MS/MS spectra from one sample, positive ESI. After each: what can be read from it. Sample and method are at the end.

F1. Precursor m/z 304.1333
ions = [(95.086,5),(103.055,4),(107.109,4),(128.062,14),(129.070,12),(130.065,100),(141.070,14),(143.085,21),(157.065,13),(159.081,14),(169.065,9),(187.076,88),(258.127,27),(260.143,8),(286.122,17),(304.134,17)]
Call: Composition C20H18NO2+; not identified further. Class: Indoles and derivatives. (p = 0.99). Observed at 344 s.
Peak assignments: m/z 95.086 C7H11+ | m/z 128.062 C10H8+• | m/z 129.070 C10H9+ (C10H9NO2 lost) | m/z 130.065 C9H8N+ (C11H10O2 lost) | m/z 141.070 C11H9+ (C9H9NO2 lost) | m/z 143.085 C11H11+ (C9H7NO2 lost) | m/z 157.065 C11H9O+ (C9H9NO lost) | m/z 159.081 C11H11O+ (C9H7NO lost) | m/z 169.065 C12H9O+ (C8H9NO lost) | m/z 187.076 C12H11O2+ (C8H7N lost) | m/z 258.127 C19H16N+ (CH2O2 lost) | m/z 260.143 C19H18N+ (CO2 lost) | m/z 286.122 C20H16NO+ (H2O lost) | m/z 304.134 C20H18NO2+ precursor

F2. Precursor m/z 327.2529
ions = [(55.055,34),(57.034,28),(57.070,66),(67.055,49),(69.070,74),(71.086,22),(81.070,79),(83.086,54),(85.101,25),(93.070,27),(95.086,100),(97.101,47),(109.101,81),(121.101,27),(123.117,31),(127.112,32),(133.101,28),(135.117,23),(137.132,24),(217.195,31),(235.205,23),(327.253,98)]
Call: Composition C19H35O4+; not identified further. (p = 1.00). Observed at 361 s.
Peak assignments: m/z 55.055 C4H7+ | m/z 57.034 C3H5O+ | m/z 57.070 C4H9+ | m/z 67.055 C5H7+ | m/z 69.070 C5H9+ | m/z 71.086 C5H11+ | m/z 81.070 C6H9+ | m/z 83.086 C6H11+ | m/z 85.101 C6H13+ | m/z 93.070 C7H9+ | m/z 95.086 C7H11+ | m/z 97.101 C7H13+ | m/z 109.101 C8H13+ | m/z 121.101 C9H13+ | m/z 123.117 C9H15+ | m/z 127.112 C8H15O+ | m/z 133.101 C10H13+ (C9H22O4 lost) | m/z 135.117 C10H15+ (C9H20O4 lost) | m/z 137.132 C10H17+ (C9H18O4 lost) | m/z 217.195 C16H25+ (C3H10O4 lost) | m/z 235.205 C16H27O+ (C3H8O3 lost) | m/z 327.253 C19H35O4+ precursor

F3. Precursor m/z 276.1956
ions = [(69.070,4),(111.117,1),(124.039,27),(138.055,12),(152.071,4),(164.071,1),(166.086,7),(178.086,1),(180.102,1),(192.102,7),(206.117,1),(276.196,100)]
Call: Composition C17H26NO2+; not identified further. (p = 1.00). Observed at 370 s.
Peak assignments: m/z 69.070 C5H9+ | m/z 111.117 C8H15+ (C9H11NO2 lost) | m/z 124.039 C6H6NO2+ (C11H20 lost) | m/z 138.055 C7H8NO2+ (C10H18 lost) | m/z 152.071 C8H10NO2+ (C9H16 lost) | m/z 164.071 C9H10NO2+ (C8H16 lost) | m/z 166.086 C9H12NO2+ (C8H14 lost) | m/z 192.102 C11H14NO2+ (C6H12 lost) | m/z 206.117 C12H16NO2+ (C5H10 lost) | m/z 276.196 C17H26NO2+ precursor

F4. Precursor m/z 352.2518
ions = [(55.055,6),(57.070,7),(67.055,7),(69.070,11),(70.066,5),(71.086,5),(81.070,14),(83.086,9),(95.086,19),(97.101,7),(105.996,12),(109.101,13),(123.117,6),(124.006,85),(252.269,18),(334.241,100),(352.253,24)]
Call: Likely formula C17H37NO4S ([M+H]+, ion C17H38NO4S+). Class: Organic sulfonic acids and derivatives. (p = 0.98). Observed at 342 s.
Ranked candidates for C17H37NO4S [M+H]+: Capnine, CC(C)CCCCCCCCCCCC(O)C(N)CS(=O)(=O)O: 0.30 | CCCCCCCCCCCCCCC(O)C(N)CS(=O)(=O)O (in silico): 0.08 | something else: 0.62
Peak assignments: m/z 55.055 C4H7+ | m/z 57.070 C4H9+ | m/z 67.055 C5H7+ | m/z 69.070 C5H9+ | m/z 70.066 C4H8N+ | m/z 71.086 C5H11+ | m/z 81.070 C6H9+ | m/z 83.086 C6H11+ | m/z 95.086 C7H11+ | m/z 97.101 C7H13+ | m/z 105.996 C2H4NO2S+ | m/z 109.101 C8H13+ | m/z 123.117 C9H15+ | m/z 124.006 C2H6NO3S+ | m/z 252.269 C17H34N+ (H4O4S lost) | m/z 334.241 C17H36NO3S+ (H2O lost) | m/z 352.253 C17H38NO4S+ precursor

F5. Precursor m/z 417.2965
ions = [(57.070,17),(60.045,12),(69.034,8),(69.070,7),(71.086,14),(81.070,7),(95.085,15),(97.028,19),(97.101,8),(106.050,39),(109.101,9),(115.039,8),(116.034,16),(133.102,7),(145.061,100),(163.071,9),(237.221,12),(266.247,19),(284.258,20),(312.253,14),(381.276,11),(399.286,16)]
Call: Likely formula C21H40N2O6 ([M+H]+, ion C21H41N2O6+). Class: Carboxylic acids and derivatives. (p = 0.96). Observed at 361 s.
Ranked candidates for C21H40N2O6 [M+H]+: CCCCCCCCCCCCCC(O)CC(=O)NCC(=O)NC(CO)C(=O)O (in silico): 0.15 | CC(C)CCCCCCCCCCC(O)CC(=O)NCC(=O)NC(CO)C(=O)O (in silico): 0.06 | something else: 0.79
Peak assignments: m/z 57.070 C4H9+ | m/z 60.045 C2H6NO+ | m/z 69.034 C4H5O+ | m/z 69.070 C5H9+ | m/z 71.086 C5H11+ | m/z 81.070 C6H9+ | m/z 95.085 C7H11+ | m/z 97.028 C5H5O2+ | m/z 97.101 C7H13+ | m/z 106.050 C3H8NO3+ | m/z 109.101 C8H13+ | m/z 115.039 C5H7O3+ | m/z 116.034 C4H6NO3+ | m/z 133.102 C10H13+ | m/z 145.061 C5H9N2O3+ | m/z 163.071 C5H11N2O4+ | m/z 237.221 C16H29O+ (C5H12N2O5 lost) | m/z 284.258 C17H34NO2+ (C4H7NO4 lost) | m/z 312.253 C18H34NO3+ (C3H7NO3 lost) | m/z 381.276 C21H37N2O4+ (2 H2O lost) | m/z 399.286 C21H39N2O5+ (H2O lost)

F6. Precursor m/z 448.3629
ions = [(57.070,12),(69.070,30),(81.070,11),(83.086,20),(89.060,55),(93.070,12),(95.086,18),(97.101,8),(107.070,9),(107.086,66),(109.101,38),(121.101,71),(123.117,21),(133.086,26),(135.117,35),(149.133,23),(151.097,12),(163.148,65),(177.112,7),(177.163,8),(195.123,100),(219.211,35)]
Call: Likely formula C24H46O6 ([M+NH4]+, ion C24H50NO6+). (p = 0.97). Observed at 371 s.
Peak assignments: m/z 57.070 C4H9+ | m/z 69.070 C5H9+ | m/z 81.070 C6H9+ | m/z 83.086 C6H11+ | m/z 93.070 C7H9+ | m/z 95.086 C7H11+ | m/z 97.101 C7H13+ | m/z 107.070 C4H11O3+ | m/z 107.086 C8H11+ | m/z 109.101 C8H13+ | m/z 121.101 C9H13+ | m/z 123.117 C9H15+ | m/z 135.117 C10H15+ | m/z 149.133 C11H17+ | m/z 151.097 C6H15O4+ | m/z 163.148 C12H19+ | m/z 177.163 C13H21+ | m/z 195.123 C8H19O5+ | m/z 219.211 C16H27+

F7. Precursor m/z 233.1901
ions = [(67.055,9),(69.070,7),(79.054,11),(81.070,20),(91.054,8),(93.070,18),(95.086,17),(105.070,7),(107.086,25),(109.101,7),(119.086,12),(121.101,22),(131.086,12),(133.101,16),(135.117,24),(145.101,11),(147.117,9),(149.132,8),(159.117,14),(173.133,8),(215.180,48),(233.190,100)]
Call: Composition C16H25O+; not identified further. (p = 1.00). Observed at 367 s.
Peak assignments: m/z 67.055 C5H7+ (C11H18O lost) | m/z 69.070 C5H9+ (C11H16O lost) | m/z 79.054 C6H7+ (C10H18O lost) | m/z 81.070 C6H9+ (C10H16O lost) | m/z 91.054 C7H7+ (C9H18O lost) | m/z 93.070 C7H9+ (C9H16O lost) | m/z 95.086 C7H11+ (C9H14O lost) | m/z 105.070 C8H9+ (C8H16O lost) | m/z 107.086 C8H11+ (C8H14O lost) | m/z 109.101 C8H13+ (C8H12O lost) | m/z 119.086 C9H11+ (C7H14O lost) | m/z 121.101 C9H13+ (C7H12O lost) | m/z 131.086 C10H11+ (C6H14O lost) | m/z 133.101 C10H13+ (C6H12O lost) | m/z 135.117 C10H15+ (C6H10O lost) | m/z 145.101 C11H13+ (C5H12O lost) | m/z 147.117 C11H15+ (C5H10O lost) | m/z 149.132 C11H17+ (C5H8O lost) | m/z 159.117 C12H15+ (C4H10O lost) | m/z 173.133 C13H17+ (C3H8O lost) | m/z 215.180 C16H23+ (H2O lost) | m/z 233.190 C16H25O+ precursor

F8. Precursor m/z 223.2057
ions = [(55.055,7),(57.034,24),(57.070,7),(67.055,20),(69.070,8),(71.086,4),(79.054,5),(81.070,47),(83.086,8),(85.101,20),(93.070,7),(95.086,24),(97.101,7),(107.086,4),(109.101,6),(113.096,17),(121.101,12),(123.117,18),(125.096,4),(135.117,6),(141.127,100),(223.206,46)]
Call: Composition C15H27O+; not identified further. (p = 1.00). Observed at 369 s.
Peak assignments: m/z 55.055 C4H7+ (C11H20O lost) | m/z 57.034 C3H5O+ (C12H22 lost) | m/z 57.070 C4H9+ (C11H18O lost) | m/z 67.055 C5H7+ (C10H20O lost) | m/z 69.070 C5H9+ (C10H18O lost) | m/z 79.054 C6H7+ (C9H20O lost) | m/z 81.070 C6H9+ (C9H18O lost) | m/z 83.086 C6H11+ (C9H16O lost) | m/z 85.101 C6H13+ (C9H14O lost) | m/z 93.070 C7H9+ (C8H18O lost) | m/z 95.086 C7H11+ (C8H16O lost) | m/z 97.101 C7H13+ (C8H14O lost) | m/z 107.086 C8H11+ (C7H16O lost) | m/z 109.101 C8H13+ (C7H14O lost) | m/z 113.096 C7H13O+ (C8H14 lost) | m/z 121.101 C9H13+ (C6H14O lost) | m/z 123.117 C9H15+ (C6H12O lost) | m/z 125.096 C8H13O+ (C7H14 lost) | m/z 135.117 C10H15+ (C5H12O lost) | m/z 141.127 C9H17O+ (C6H10 lost) | m/z 223.206 C15H27O+ precursor

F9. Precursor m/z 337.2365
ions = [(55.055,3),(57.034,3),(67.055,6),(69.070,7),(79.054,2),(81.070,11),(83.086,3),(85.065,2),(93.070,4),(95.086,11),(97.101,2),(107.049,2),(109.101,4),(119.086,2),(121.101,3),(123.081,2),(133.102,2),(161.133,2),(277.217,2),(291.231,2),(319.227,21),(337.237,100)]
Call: Ion formula probably C20H33O4+. (p = 0.90). Observed at 361 s.
Peak assignments: m/z 55.055 C4H7+ | m/z 57.034 C3H5O+ | m/z 67.055 C5H7+ | m/z 69.070 C5H9+ | m/z 79.054 C6H7+ | m/z 81.070 C6H9+ | m/z 83.086 C6H11+ | m/z 85.065 C5H9O+ | m/z 93.070 C7H9+ | m/z 95.086 C7H11+ | m/z 97.101 C7H13+ | m/z 107.049 C7H7O+ | m/z 109.101 C8H13+ | m/z 119.086 C9H11+ | m/z 121.101 C9H13+ | m/z 123.081 C8H11O+ | m/z 133.102 C10H13+ | m/z 161.133 C12H17+ (C8H16O4 lost) | m/z 277.217 C18H29O2+ (C2H4O2 lost) | m/z 291.231 C19H31O2+ (CH2O2 lost) | m/z 319.227 C20H31O3+ (H2O lost) | m/z 337.237 C20H33O4+ precursor

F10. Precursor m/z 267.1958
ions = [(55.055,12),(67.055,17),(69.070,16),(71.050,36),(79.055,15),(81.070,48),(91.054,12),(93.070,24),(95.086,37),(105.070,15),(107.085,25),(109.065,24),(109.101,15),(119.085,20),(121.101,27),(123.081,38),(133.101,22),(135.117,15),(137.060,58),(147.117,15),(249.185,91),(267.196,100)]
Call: Likely formula C16H26O3 ([M+H]+, ion C16H27O3+). (p = 0.81). Observed at 312 s.
Peak assignments: m/z 55.055 C4H7+ | m/z 67.055 C5H7+ | m/z 69.070 C5H9+ (C11H18O3 lost) | m/z 71.050 C4H7O+ (C12H20O2 lost) | m/z 79.055 C6H7+ (C10H20O3 lost) | m/z 81.070 C6H9+ (C10H18O3 lost) | m/z 91.054 C7H7+ (C9H20O3 lost) | m/z 93.070 C7H9+ (C9H18O3 lost) | m/z 95.086 C7H11+ (C9H16O3 lost) | m/z 105.070 C8H9+ (C8H18O3 lost) | m/z 107.085 C8H11+ (C8H16O3 lost) | m/z 109.065 C7H9O+ (C9H18O2 lost) | m/z 109.101 C8H13+ (C8H14O3 lost) | m/z 119.085 C9H11+ (C7H16O3 lost) | m/z 121.101 C9H13+ (C7H14O3 lost) | m/z 123.081 C8H11O+ (C8H16O2 lost) | m/z 133.101 C10H13+ (C6H14O3 lost) | m/z 135.117 C10H15+ (C6H12O3 lost) | m/z 137.060 C8H9O2+ (C8H18O lost) | m/z 147.117 C11H15+ (C5H12O3 lost) | m/z 249.185 C16H25O2+ (H2O lost) | m/z 267.196 C16H27O3+ precursor

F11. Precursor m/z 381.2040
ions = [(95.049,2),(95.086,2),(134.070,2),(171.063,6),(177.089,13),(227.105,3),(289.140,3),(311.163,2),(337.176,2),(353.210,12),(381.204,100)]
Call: Likely formula C22H30O4 ([M+Na]+, ion C22H30NaO4+). (p = 0.92). Observed at 333 s.
Ranked candidates for C22H30O4 [M+Na]+: CC(C=CC=C(C)C(=O)CC12OC1(C)CC(O)CC2(C)C)=CC=CC=O (in silico): 0.19 | something else: 0.81
Peak assignments: m/z 95.049 C6H7O+ | m/z 95.086 C7H11+ | m/z 171.063 C6H12NaO4+ | m/z 177.089 C9H14NaO2+ | m/z 227.105 C13H16NaO2+ (C9H14O2 lost) | m/z 289.140 C15H22NaO4+ (C7H8 lost) | m/z 311.163 C18H24NaO3+ (C4H6O lost) | m/z 353.210 C21H30NaO3+ (CO lost) | m/z 381.204 C22H30NaO4+ precursor

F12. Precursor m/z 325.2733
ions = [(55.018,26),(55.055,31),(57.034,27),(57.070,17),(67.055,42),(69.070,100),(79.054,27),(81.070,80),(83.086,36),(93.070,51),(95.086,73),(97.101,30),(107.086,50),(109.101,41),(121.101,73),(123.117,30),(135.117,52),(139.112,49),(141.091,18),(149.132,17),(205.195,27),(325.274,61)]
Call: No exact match. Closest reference: FA 16:1 ([M+H]+ 255.2319), shifted by +70.0419 (+C4H6O). So [M+H]+ of C20H36O3. Treat the relationship as a lead only. Observed at 355 s.
Peak assignments: m/z 55.018 C3H3O+ | m/z 55.055 C4H7+ | m/z 57.034 C3H5O+ | m/z 57.070 C4H9+ | m/z 67.055 C5H7+ | m/z 69.070 C5H9+ | m/z 79.054 C6H7+ | m/z 81.070 C6H9+ | m/z 83.086 C6H11+ | m/z 93.070 C7H9+ | m/z 95.086 C7H11+ | m/z 97.101 C7H13+ | m/z 107.086 C8H11+ | m/z 109.101 C8H13+ | m/z 121.101 C9H13+ | m/z 123.117 C9H15+ | m/z 135.117 C10H15+ (C10H22O3 lost) | m/z 139.112 C9H15O+ (C11H22O2 lost) | m/z 141.091 C8H13O2+ (C12H24O lost) | m/z 149.132 C11H17+ (C9H20O3 lost) | m/z 325.274 C20H37O3+ precursor

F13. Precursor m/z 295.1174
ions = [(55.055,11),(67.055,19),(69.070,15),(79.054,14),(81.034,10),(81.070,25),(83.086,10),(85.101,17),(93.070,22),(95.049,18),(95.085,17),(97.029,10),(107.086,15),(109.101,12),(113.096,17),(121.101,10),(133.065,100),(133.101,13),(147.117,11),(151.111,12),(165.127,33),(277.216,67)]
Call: Composition C15H19O6+; not identified further. (p = 0.95). Observed at 337 s.
Peak assignments: m/z 55.055 C4H7+ | m/z 67.055 C5H7+ | m/z 69.070 C5H9+ | m/z 79.054 C6H7+ | m/z 81.034 C5H5O+ | m/z 81.070 C6H9+ | m/z 83.086 C6H11+ | m/z 85.101 C6H13+ | m/z 93.070 C7H9+ | m/z 95.049 C6H7O+ | m/z 95.085 C7H11+ | m/z 97.029 C5H5O2+ (C10H14O4 lost) | m/z 107.086 C8H11+ (C7H8O6 lost) | m/z 109.101 C8H13+ (C7H6O6 lost) | m/z 113.096 C7H13O+ (C8H6O5 lost) | m/z 121.101 C9H13+ (C6H6O6 lost) | m/z 133.065 C9H9O+ (C6H10O5 lost) | m/z 133.101 C10H13+ (C5H6O6 lost) | m/z 147.117 C11H15+ (C4H4O6 lost) | m/z 151.111 C10H15O+ (C5H4O5 lost) | m/z 165.127 C11H17O+ (C4H2O5 lost)

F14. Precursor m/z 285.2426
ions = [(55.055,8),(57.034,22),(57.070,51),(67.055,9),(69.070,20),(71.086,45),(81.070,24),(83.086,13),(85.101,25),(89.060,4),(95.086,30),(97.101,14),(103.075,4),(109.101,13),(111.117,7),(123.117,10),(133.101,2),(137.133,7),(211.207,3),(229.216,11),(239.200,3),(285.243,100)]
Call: Composition C17H33O3+; not identified further. Class: Glycerolipids. (p = 1.00). Observed at 326 s.
Peak assignments: m/z 55.055 C4H7+ | m/z 57.034 C3H5O+ | m/z 57.070 C4H9+ | m/z 67.055 C5H7+ | m/z 69.070 C5H9+ | m/z 71.086 C5H11+ | m/z 81.070 C6H9+ | m/z 83.086 C6H11+ | m/z 85.101 C6H13+ | m/z 95.086 C7H11+ (C10H22O3 lost) | m/z 97.101 C7H13+ (C10H20O3 lost) | m/z 103.075 C5H11O2+ (C12H22O lost) | m/z 109.101 C8H13+ (C9H20O3 lost) | m/z 111.117 C8H15+ (C9H18O3 lost) | m/z 123.117 C9H15+ (C8H18O3 lost) | m/z 133.101 C10H13+ (C7H20O3 lost) | m/z 137.133 C10H17+ (C7H16O3 lost) | m/z 211.207 C14H27O+ (C3H6O2 lost) | m/z 229.216 C14H29O2+ (C3H4O lost) | m/z 239.200 C15H27O2+ (C2H6O lost) | m/z 285.243 C17H33O3+ precursor

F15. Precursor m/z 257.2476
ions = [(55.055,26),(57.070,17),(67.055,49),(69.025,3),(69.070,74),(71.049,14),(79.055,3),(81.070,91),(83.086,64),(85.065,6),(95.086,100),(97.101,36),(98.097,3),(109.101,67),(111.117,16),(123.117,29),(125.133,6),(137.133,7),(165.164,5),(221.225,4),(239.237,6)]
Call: Composition C16H33O2+; not identified further. Class: Fatty Acyls. (p = 1.00). Observed at 360 s.
Ranked candidates for C16H32O2 [M+H]+: 16-hydroxyhexadecan-2-one, CC(=O)CCCCCCCCCCCCCCO: 0.09 | OCCCCCCC=CCCCCCCCCO (in silico): 0.08 | something else: 0.83
Peak assignments: m/z 55.055 C4H7+ | m/z 57.070 C4H9+ | m/z 67.055 C5H7+ (C11H26O2 lost) | m/z 69.070 C5H9+ (C11H24O2 lost) | m/z 71.049 C4H7O+ (C12H26O lost) | m/z 81.070 C6H9+ (C10H24O2 lost) | m/z 83.086 C6H11+ (C10H22O2 lost) | m/z 85.065 C5H9O+ (C11H24O lost) | m/z 95.086 C7H11+ (C9H22O2 lost) | m/z 97.101 C7H13+ (C9H20O2 lost) | m/z 109.101 C8H13+ (C8H20O2 lost) | m/z 111.117 C8H15+ (C8H18O2 lost) | m/z 123.117 C9H15+ (C7H18O2 lost) | m/z 125.133 C9H17+ (C7H16O2 lost) | m/z 137.133 C10H17+ (C6H16O2 lost) | m/z 239.237 C16H31O+ (H2O lost)

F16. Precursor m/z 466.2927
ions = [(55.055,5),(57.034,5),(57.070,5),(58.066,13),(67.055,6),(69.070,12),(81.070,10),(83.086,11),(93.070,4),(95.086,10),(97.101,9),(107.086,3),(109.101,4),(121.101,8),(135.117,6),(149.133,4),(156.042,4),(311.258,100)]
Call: Lipid LPE 17:1 (C22H44NO7P, [M+H]+); chains and positions are not fixed. (p = 0.94). Observed at 345 s.
Peak assignments: m/z 55.055 C4H7+ | m/z 57.034 C3H5O+ | m/z 57.070 C4H9+ | m/z 58.066 C3H8N+ | m/z 67.055 C5H7+ | m/z 69.070 C5H9+ | m/z 81.070 C6H9+ | m/z 83.086 C6H11+ | m/z 95.086 C7H11+ | m/z 97.101 C7H13+ | m/z 109.101 C8H13+ | m/z 121.101 C9H13+ | m/z 135.117 C10H15+ | m/z 311.258 C19H35O3+ (C3H10NO4P lost)

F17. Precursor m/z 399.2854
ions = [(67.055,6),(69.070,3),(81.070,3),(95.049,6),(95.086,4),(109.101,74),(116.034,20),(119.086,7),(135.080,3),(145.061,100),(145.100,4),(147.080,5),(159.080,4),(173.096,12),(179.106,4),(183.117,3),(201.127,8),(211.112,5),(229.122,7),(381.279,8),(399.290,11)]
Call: Composition C21H39N2O5+; not identified further. Another ion of the same compound would help confirm this. (p = 0.92). Observed at 359 s.
Peak assignments: m/z 67.055 C5H7+ | m/z 95.049 C6H7O+ | m/z 109.101 C8H13+ | m/z 116.034 C4H6NO3+ | m/z 119.086 C9H11+ | m/z 145.061 C5H9N2O3+ | m/z 147.080 C10H11O+ | m/z 159.080 C11H11O+ | m/z 173.096 C12H13O+ | m/z 201.127 C14H17O+ (C7H22N2O4 lost) | m/z 211.112 C15H15O+ (C6H24N2O4 lost) | m/z 399.290 C21H39N2O5+ precursor

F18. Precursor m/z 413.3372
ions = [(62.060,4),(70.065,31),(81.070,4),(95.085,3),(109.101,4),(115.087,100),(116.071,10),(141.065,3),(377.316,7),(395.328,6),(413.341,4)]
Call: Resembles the [M+H]+ spectrum of FA 16:1 amide of ornithine (m/z 369.3112); the precursor differs by +C2H4O. Formula C23H44N2O4, [M+H]+. The link is tentative. Observed at 344 s.
Peak assignments: m/z 70.065 C4H8N+ | m/z 81.070 C6H9+ | m/z 95.085 C7H11+ | m/z 109.101 C8H13+ | m/z 115.087 C5H11N2O+ | m/z 116.071 C5H10NO2+ | m/z 377.316 C23H41N2O2+ (2 H2O lost) | m/z 395.328 C23H43N2O3+ (H2O lost) | m/z 413.341 C23H45N2O4+ precursor

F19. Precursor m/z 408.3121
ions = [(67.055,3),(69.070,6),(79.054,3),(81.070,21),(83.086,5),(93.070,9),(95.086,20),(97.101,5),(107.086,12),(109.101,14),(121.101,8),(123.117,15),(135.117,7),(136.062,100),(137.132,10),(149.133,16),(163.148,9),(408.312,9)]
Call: Likely formula C25H37N5 ([M+H]+, ion C25H38N5+). (p = 0.86). Observed at 365 s.
Ranked candidates for C25H37N5 [M+H]+: C=C1CCC2C(C)(C)CCCC2(C)C1CCC(C)=CCn1cnc2ncnc(N)c21 (in silico): 0.07 | CC(C)=CCCC(C)=CCCC(C)=CCCC(C)=CCn1cnc2ncnc(N)c21: 0.05 | CC(=CCn1cnc2ncnc(N)c21)CCC1(C)C(C)CCC2(C)C(C)=CCCC21 (in silico): 0.04 | CC(=CCn1cnc2ncnc(N)c21)CCC1(C)C2=CCCC(C)(C)C2CCC1C (in silico): 0.03 | something else: 0.81
Peak assignments: m/z 69.070 C5H9+ | m/z 81.070 C6H9+ | m/z 83.086 C6H11+ | m/z 93.070 C7H9+ | m/z 95.086 C7H11+ | m/z 97.101 C7H13+ | m/z 107.086 C8H11+ | m/z 109.101 C8H13+ | m/z 121.101 C9H13+ | m/z 123.117 C9H15+ | m/z 135.117 C10H15+ | m/z 136.062 C5H6N5+ | m/z 137.132 C10H17+ | m/z 149.133 C11H17+ | m/z 163.148 C12H19+ | m/z 408.312 C25H38N5+ precursor

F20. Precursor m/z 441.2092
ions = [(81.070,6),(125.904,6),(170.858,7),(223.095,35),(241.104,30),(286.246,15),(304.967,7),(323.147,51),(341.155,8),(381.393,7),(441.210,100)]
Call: Likely formula C20H34O9 ([M+Na]+, ion C20H34NaO9+). (p = 0.94). Observed at 327 s.
Peak assignments: m/z 81.070 C6H9+ | m/z 223.095 C10H16NaO4+ | m/z 241.104 C10H18NaO5+ | m/z 323.147 C15H24NaO6+ (C5H10O3 lost) | m/z 441.210 C20H34NaO9+ precursor

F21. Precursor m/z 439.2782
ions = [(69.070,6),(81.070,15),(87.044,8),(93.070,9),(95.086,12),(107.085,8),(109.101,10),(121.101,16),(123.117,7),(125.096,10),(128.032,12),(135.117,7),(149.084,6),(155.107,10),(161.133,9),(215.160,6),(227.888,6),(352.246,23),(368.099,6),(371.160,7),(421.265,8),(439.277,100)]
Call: Likely formula C21H40N2O6 ([M+Na]+, ion C21H40N2NaO6+). Class: Carboxylic acids and derivatives. Another ion of the same compound would help confirm this. (p = 0.93). Observed at 365 s.
Peak assignments: m/z 69.070 C5H9+ | m/z 81.070 C6H9+ | m/z 87.044 C4H7O2+ | m/z 93.070 C7H9+ | m/z 95.086 C7H11+ | m/z 107.085 C8H11+ | m/z 109.101 C8H13+ | m/z 121.101 C9H13+ | m/z 123.117 C9H15+ | m/z 125.096 C8H13O+ | m/z 128.032 C3H7NNaO3+ | m/z 135.117 C10H15+ | m/z 149.084 C9H11NO+• | m/z 155.107 C9H15O2+ | m/z 161.133 C12H17+ | m/z 352.246 C18H35NNaO4+ (C3H5NO2 lost) | m/z 439.277 C21H40N2NaO6+ precursor

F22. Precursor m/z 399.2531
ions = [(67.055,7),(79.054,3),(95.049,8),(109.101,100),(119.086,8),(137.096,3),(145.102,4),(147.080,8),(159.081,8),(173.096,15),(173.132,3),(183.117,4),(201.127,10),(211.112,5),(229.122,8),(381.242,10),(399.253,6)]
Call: Composition C25H35O4+; not identified further. Class: Prenol lipids. (p = 0.97). Observed at 351 s.
Peak assignments: m/z 67.055 C5H7+ | m/z 95.049 C6H7O+ | m/z 109.101 C8H13+ | m/z 119.086 C9H11+ | m/z 145.102 C11H13+ | m/z 147.080 C10H11O+ | m/z 159.081 C11H11O+ | m/z 173.096 C12H13O+ | m/z 201.127 C14H17O+ (C11H18O3 lost) | m/z 211.112 C15H15O+ (C10H20O3 lost) | m/z 229.122 C15H17O2+ (C10H18O2 lost) | m/z 381.242 C25H33O3+ (H2O lost) | m/z 399.253 C25H35O4+ precursor

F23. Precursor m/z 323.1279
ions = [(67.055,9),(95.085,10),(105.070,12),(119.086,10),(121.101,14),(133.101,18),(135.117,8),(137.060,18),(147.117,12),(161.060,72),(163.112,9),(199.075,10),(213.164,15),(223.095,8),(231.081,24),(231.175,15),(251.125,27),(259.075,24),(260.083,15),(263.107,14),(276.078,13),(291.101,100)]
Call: Composition C20H19O4+; not identified further. (p = 0.99). Observed at 318 s.
Peak assignments: m/z 67.055 C5H7+ | m/z 95.085 C7H11+ | m/z 105.070 C8H9+ | m/z 119.086 C9H11+ | m/z 121.101 C9H13+ | m/z 133.101 C10H13+ (C10H6O4 lost) | m/z 137.060 C8H9O2+ (C12H10O2 lost) | m/z 161.060 C10H9O2+ (C10H10O2 lost) | m/z 199.075 C13H11O2+ (C7H8O2 lost) | m/z 231.081 C17H11O+ (C3H8O3 lost) | m/z 259.075 C18H11O2+ (C2H8O2 lost) | m/z 260.083 C18H12O2+• | m/z 263.107 C18H15O2+ (C2H4O2 lost) | m/z 276.078 C18H12O3+• | m/z 291.101 C19H15O3+ (CH4O lost)

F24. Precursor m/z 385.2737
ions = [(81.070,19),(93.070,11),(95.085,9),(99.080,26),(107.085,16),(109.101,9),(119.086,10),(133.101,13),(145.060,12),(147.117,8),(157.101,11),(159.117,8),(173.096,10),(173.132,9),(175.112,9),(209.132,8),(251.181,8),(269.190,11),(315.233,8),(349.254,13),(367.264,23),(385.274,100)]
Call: Composition C25H37O3+; not identified further. (p = 1.00). Observed at 342 s.
Peak assignments: m/z 81.070 C6H9+ | m/z 93.070 C7H9+ | m/z 95.085 C7H11+ | m/z 99.080 C6H11O+ | m/z 107.085 C8H11+ | m/z 109.101 C8H13+ | m/z 119.086 C9H11+ | m/z 133.101 C10H13+ | m/z 147.117 C11H15+ | m/z 157.101 C12H13+ | m/z 159.117 C12H15+ | m/z 173.096 C12H13O+ | m/z 173.132 C13H17+ | m/z 175.112 C12H15O+ | m/z 209.132 C16H17+ (C9H20O3 lost) | m/z 269.190 C19H25O+ (C6H12O2 lost) | m/z 315.233 C21H31O2+ (C4H6O lost) | m/z 349.254 C25H33O+ (2 H2O lost) | m/z 367.264 C25H35O2+ (H2O lost) | m/z 385.274 C25H37O3+ precursor

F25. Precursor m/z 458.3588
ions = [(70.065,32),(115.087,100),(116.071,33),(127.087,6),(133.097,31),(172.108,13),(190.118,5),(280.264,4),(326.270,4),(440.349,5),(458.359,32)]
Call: Likely formula C24H47N3O5 ([M+H]+, ion C24H48N3O5+). Class: Carboxylic acids and derivatives. (p = 1.00). Observed at 341 s.
Ranked candidates for C24H47N3O5 [M+H]+: CCCCCCCCCCCCCCC(O)CC(=O)NCC(=O)NC(CCCN)C(=O)O (in silico): 0.22 | something else: 0.78
Peak assignments: m/z 70.065 C4H8N+ | m/z 115.087 C5H11N2O+ | m/z 116.071 C5H10NO2+ | m/z 127.087 C6H11N2O+ | m/z 133.097 C5H13N2O2+ | m/z 172.108 C7H14N3O2+ | m/z 190.118 C7H16N3O3+ | m/z 440.349 C24H46N3O4+ (H2O lost) | m/z 458.359 C24H48N3O5+ precursor

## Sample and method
Source given for the study: environmental samples
MS platform: Q Exactive
Method: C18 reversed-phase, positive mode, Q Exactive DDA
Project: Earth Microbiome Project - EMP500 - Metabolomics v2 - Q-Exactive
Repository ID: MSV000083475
